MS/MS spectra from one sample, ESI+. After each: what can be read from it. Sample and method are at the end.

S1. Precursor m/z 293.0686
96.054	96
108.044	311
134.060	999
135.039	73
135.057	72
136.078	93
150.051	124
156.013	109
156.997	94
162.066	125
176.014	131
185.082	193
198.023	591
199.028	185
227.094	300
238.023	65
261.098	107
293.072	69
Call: [M+H]+ of C12H12N4O3S. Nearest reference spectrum N4-Acetylsulfadiazine, CC(=O)Nc1ccc(S(=O)(=O)Nc2ncccn2)cc1; the fit is partial, so an isomer is as likely. Retention time: 2.4 min.
Peak assignments: 134.060 C8H8NO+; 162.066 C8H8N3O+; 185.082 C10H9N4+; 227.094 C12H11N4O+; 293.072 precursor

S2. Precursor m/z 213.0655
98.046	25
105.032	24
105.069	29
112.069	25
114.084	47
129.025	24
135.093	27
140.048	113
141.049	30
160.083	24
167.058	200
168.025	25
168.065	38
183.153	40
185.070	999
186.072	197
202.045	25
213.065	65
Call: Ion C12H9N2O2+, likely [M+H]+ of C12H8N2O2; structure open. Retention time: 2.6 min.
Peak assignments: 140.048 C10H6N+; 167.058 C11H7N2+; 185.070 C11H9N2O+; 213.065 precursor
Ranked candidates for C12H8N2O2 [M+H]+: 9H-pyrido[3,4-b]indole-3-carboxylic acid, O=C(O)c1cc2c(cn1)[nH]c1ccccc12, p=0.24; 1,6-Phenazinediol, O=c1cccc2[nH]c3c(O)cccc3nc1-2, p=0.05; not listed, p=0.71

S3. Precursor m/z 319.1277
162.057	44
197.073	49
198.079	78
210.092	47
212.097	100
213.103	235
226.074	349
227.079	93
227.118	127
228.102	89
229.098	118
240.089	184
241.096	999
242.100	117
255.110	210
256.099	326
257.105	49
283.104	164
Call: Ion C16H19N2O5+, likely [M+H]+ of C16H18N2O5; structure open. Retention time: 3.3 min.
Peak assignments: 210.092 C14H12NO+; 213.103 C13H13N2O+; 227.118 C14H15N2O+; 228.102 C14H14NO2+; 229.098 C13H13N2O2+; 241.096 C14H13N2O2+; 283.104 C16H15N2O3+
Ranked candidates for C16H18N2O5 [M+H]+: C=CC1=C(C)C(O)(C=C2NC(=O)C(CCC(=O)O)=C2C)NC1=O, p=0.10; C=CC1=C(C)C(=O)NC1(O)C=C1NC(=O)C(CCC(=O)O)=C1C, p=0.08; C=CC1=C(C)C(=O)NC1=CC1(O)NC(=O)C(CCC(=O)O)=C1C, p=0.05; not listed, p=0.77

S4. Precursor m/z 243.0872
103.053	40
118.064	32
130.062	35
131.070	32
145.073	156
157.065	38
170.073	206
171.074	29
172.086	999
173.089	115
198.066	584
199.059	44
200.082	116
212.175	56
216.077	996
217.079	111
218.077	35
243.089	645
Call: Putatively lumichrome (C12H10N4O2, [M+H]+): Cc1cc2nc3[nH]c(=O)[nH]c(=O)c3nc2cc1C No standard was run, so an isomer is possible. Retention time: 3.4 min.
Peak assignments: 103.053 C8H7+; 118.064 C8H8N+; 172.086 C10H10N3+; 198.066 C11H8N3O+; 200.082 C11H10N3O+; 216.077 C11H10N3O2+; 243.089 precursor

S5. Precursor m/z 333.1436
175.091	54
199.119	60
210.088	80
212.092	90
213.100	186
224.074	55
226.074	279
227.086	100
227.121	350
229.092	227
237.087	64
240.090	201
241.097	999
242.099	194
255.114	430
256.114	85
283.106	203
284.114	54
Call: Ion C17H21N2O5+, likely [M+H]+ of C17H20N2O5; structure open. Retention time: 3.7 min.
Peak assignments: 212.092 C10H14NO4+; 213.100 C13H13N2O+; 237.087 C11H13N2O4+; 241.097 C14H13N2O2+; 255.114 C15H15N2O2+; 283.106 C16H15N2O3+

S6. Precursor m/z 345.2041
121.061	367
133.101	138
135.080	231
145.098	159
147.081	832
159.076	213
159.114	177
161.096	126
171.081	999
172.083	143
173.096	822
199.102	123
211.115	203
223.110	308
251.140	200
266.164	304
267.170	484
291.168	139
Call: Ion C21H29O4+, likely [M+H]+ of C21H28O4; structure open. Likely class: Steroids and steroid derivatives. Retention time: 3.8 min.
Peak assignments: 133.101 C10H13+; 135.080 C9H11O+; 147.081 C10H11O+; 161.096 C11H13O+; 171.081 C12H11O+; 173.096 C12H13O+
Ranked candidates: Deprodone, CC(=O)C1(O)CCC2C3CCC4=CC(=O)C=CC4(C)C3C(O)CC21C as [M+H]+, p=0.35; CC(=O)C1(O)CCC2C3C(O)CC4=CC(=O)C=CC4(C)C3CCC21C as [M+H]+, p=0.12; CC12C=CC(=O)C=C1CCC1C2C(O)CC2(C)C(C(=O)CO)CCC12 as [M+H]+, p=0.08; CC1(O)OCC23CC(O)C4C(CCC5=CC(=O)C=CC54C)C2CCC13 as [M+H]+, p=0.04; 20beta-Dihydroprednisolone, CC12C=CC(=O)C=C1CCC1C2C(O)CC2(C)C1CCC2(O)C(O)CO as [M+H-H2O]+, p=0.03; not listed, p=0.38

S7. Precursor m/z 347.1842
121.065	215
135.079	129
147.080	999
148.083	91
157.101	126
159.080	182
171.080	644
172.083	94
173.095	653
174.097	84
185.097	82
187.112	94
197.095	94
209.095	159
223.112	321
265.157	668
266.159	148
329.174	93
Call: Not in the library, but it fragments like Desonide (CC1(C)OC2CC3C4CC=C5CC(=O)C=CC5(C)C4C(O)CC3(C)C2(C(=O)CO)O1) offset by -70.0419 = -C4H6O. That gives C20H26O5 ([M+H]+). The formula is firmer than the structure. Retention time: 4.0 min.
Peak assignments: 121.065 C8H9O+; 135.079 C9H11O+; 147.080 C10H11O+; 157.101 C12H13+; 159.080 C11H11O+; 171.080 C12H11O+; 173.095 C12H13O+; 185.097 C13H13O+; 187.112 C13H15O+; 197.095 C14H13O+; 265.157 C19H21O+

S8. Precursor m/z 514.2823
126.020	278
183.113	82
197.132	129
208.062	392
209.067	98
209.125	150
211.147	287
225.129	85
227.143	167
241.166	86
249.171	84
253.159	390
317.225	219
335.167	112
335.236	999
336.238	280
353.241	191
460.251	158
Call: Ion C26H44NO7S+, likely [M+H]+ of C26H43NO7S; structure open. Retention time: 4.1 min.
Peak assignments: 126.020 C2H8NO3S+; 197.132 C15H17+; 208.062 C7H14NO4S+; 211.147 C16H19+; 225.129 C13H21OS+; 227.143 C16H19O+; 249.171 C12H25O5+; 317.225 C24H29+; 335.167 C19H27O3S+; 335.236 C24H31O+; 460.251 C26H38NO4S+
Ranked candidates for C26H43NO7S [M+H]+: 7-oxo-taurodeoxycholate, CC(CCC(=O)NCCS(=O)(=O)O)C1CCC2C3C(=O)CC4CC(O)CCC4(C)C3CC(O)C12C, p=0.49; CC(CCC(=O)NCCS(=O)(=O)O)C1CCC23C4C(CC(O)C12C)C1(C)CCC(O)CC1CC43O, p=0.03; not listed, p=0.48

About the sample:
Source given for the study: animalia
Mass spectrometer: maXis
Preparation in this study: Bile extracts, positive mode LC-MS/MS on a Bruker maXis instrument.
Material: bile
Method: positive mode LC-MS/MS, maXis
Data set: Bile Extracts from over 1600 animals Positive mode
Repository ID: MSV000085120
